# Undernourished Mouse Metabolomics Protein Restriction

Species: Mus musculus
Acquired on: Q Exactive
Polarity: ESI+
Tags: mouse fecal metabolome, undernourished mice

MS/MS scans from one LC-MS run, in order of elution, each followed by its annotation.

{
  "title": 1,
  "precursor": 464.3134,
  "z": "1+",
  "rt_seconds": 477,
  "data": {"55.0545": [12, "C4H7+"], "67.0543": [11, "C5H7+"], "81.0698": [15, "C6H9+"], "84.0806": [22, "C5H10N+"], "95.0855": [17, "C7H11+"], "98.9840": [15, "H4O4P+"], "292.2997": [78, "C20H38N+"], "310.3098": [58, "C20H40NO+"], "446.3022": [41, "C23H45NO5P+ (H2O lost)"], "464.3126": [100, "C23H47NO6P+ precursor"]}
}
The ion is C23H47NO6P+. Likely class: Glycerophospholipids. Confidence 1.00.

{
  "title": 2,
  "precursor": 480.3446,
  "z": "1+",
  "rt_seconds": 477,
  "data": {"60.0809": [15, "C3H10N+"], "71.0730": 10, "86.0963": [75, "C5H12N+"], "98.9841": [6, "H4O4P+"], "104.1069": [87, "C5H14NO+"], "124.9997": [49, "C2H6O4P+"], "181.0259": [12, "C5H10O5P+"], "184.0732": [32, "C5H15NO4P+"], "240.0988": [7, "C8H19NO5P+"], "480.3442": [100, "C24H51NO6P+ precursor"]}
}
The ion is C24H51NO6P+. Likely class: Glycerophospholipids. Confidence 1.00.

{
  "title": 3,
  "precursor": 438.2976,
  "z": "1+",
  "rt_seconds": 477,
  "data": {"55.0545": 12, "57.0701": 10, "69.0699": 10, "84.0807": [30, "C5H10N+"], "98.9842": [10, "H4O4P+"], "155.0101": [10, "C3H8O5P+"], "266.2838": [100, "C18H36N+"], "284.2946": [56, "C18H38NO+"], "420.2865": [45, "C21H43NO5P+ (H2O lost)"], "438.2973": [85, "C21H45NO6P+ precursor"]}
}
[M+H]+ of C21H44NO6P. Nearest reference: LPE O-16:1; the fit is partial.

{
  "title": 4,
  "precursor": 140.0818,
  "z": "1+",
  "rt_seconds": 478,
  "data": {"57.0449": [7, "C2H5N2+ (C4H5NO lost)"], "57.9350": 6, "58.0289": [27, "C2H4NO+ (C4H6N2 lost)"], "58.0653": [9, "C3H8N+ (C3H2N2O lost)"], "71.0603": [8, "C3H7N2+ (C3H3NO lost)"], "98.0712": [100, "C4H8N3+ (C2H2O lost)"], "99.0553": [23, "C4H7N2O+ (C2H3N lost)"], "116.9718": 21, "122.0712": [41, "C6H8N3+ (H2O lost)"], "140.0817": [48, "C6H10N3O+ precursor"]}
}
Ion C6H10N3O+, likely [M+H]+ of C6H9N3O; structure open. Confidence 0.85.

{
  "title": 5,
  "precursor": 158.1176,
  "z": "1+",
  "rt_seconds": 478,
  "data": {"56.0497": [47, "C3H6N+"], "69.0699": [18, "C5H9+ (C3H7NO2 lost)"], "70.0651": [10, "C4H8N+ (C4H8O2 lost)"], "83.0854": 4, "86.0963": [42, "C5H12N+ (C3H4O2 lost)"], "102.0549": [25, "C4H8NO2+ (C4H8 lost)"], "112.1120": [100, "C7H14N+ (CH2O2 lost)"], "130.1226": [7, "C7H16NO+ (CO lost)"], "158.1175": [16, "C8H16NO2+ precursor"]}
}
Ion C8H16NO2+, likely [M+H]+ of C8H15NO2; structure open. Confidence 0.87.
Ranked candidates for C8H15NO2 [M+H]+: 13% 2-(ethenylamino)-4-methylpentanoic acid, C=CNC(CC(C)C)C(=O)O; 4% 2-methyl-4-(2-methylpropyl)-1,3-oxazolidin-5-one, CC(C)CC1NC(C)OC1=O; 83% something else

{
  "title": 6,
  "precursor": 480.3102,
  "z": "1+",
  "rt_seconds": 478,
  "data": {"60.0809": [15, "C3H10N+"], "71.0730": 10, "86.0963": [79, "C5H12N+"], "98.9841": [6, "H4O4P+"], "104.1069": [100, "C5H14NO+"], "124.9998": [50, "C2H6O4P+"], "181.0261": [14, "C5H10O5P+"], "184.0732": [37, "C5H15NO4P+"], "240.0992": [10, "C8H19NO5P+"], "339.2885": [5, "C21H39O3+"]}
}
The ion is C23H47NO7P+. Likely class: Glycerophospholipids. Confidence 1.00.

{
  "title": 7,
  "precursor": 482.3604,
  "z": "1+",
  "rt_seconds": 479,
  "data": {"60.0809": [11, "C3H10N+"], "71.0729": 4, "86.0963": [29, "C5H12N+"], "104.1069": [100, "C5H14NO+"], "124.9998": [17, "C2H6O4P+"], "184.0732": [16, "C5H15NO4P+"], "482.3598": [31, "C24H53NO6P+ precursor"]}
}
[M+H]+ of LPC O-16:0, C24H52NO6P; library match, given at the level the spectrum supports.

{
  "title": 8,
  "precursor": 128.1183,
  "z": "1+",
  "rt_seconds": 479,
  "data": {"58.0654": [5, "C3H8N+ (C3H6N2 lost)"], "59.0606": [5, "C2H7N2+ (C4H7N lost)"], "70.0652": [50, "C4H8N+ (C2H6N2 lost)"], "82.0651": [6, "C5H8N+ (CH6N2 lost)"], "85.0760": [21, "C4H9N2+ (C2H5N lost)"], "86.0601": 4, "111.0917": [100, "C6H11N2+ (NH3 lost)"], "128.1181": [15, "C6H14N3+ precursor"]}
}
Ion C6H14N3+, likely [M+H]+ of C6H13N3; structure open. Confidence 0.91.
Ranked candidates for C6H13N3 [M+H]+: 23% 2-(2-methyl-4,5-dihydroimidazol-1-yl)ethanamine, CC1=NCCN1CCN; 6% (2-methyl-1,4,5,6-tetrahydropyrimidin-6-yl)methanamine, CC1=NCCC(CN)N1; 4% 2,6-dimethyl-1,4,5,6-tetrahydropyrimidin-4-amine, CC1=NC(N)CC(C)N1; 67% something else
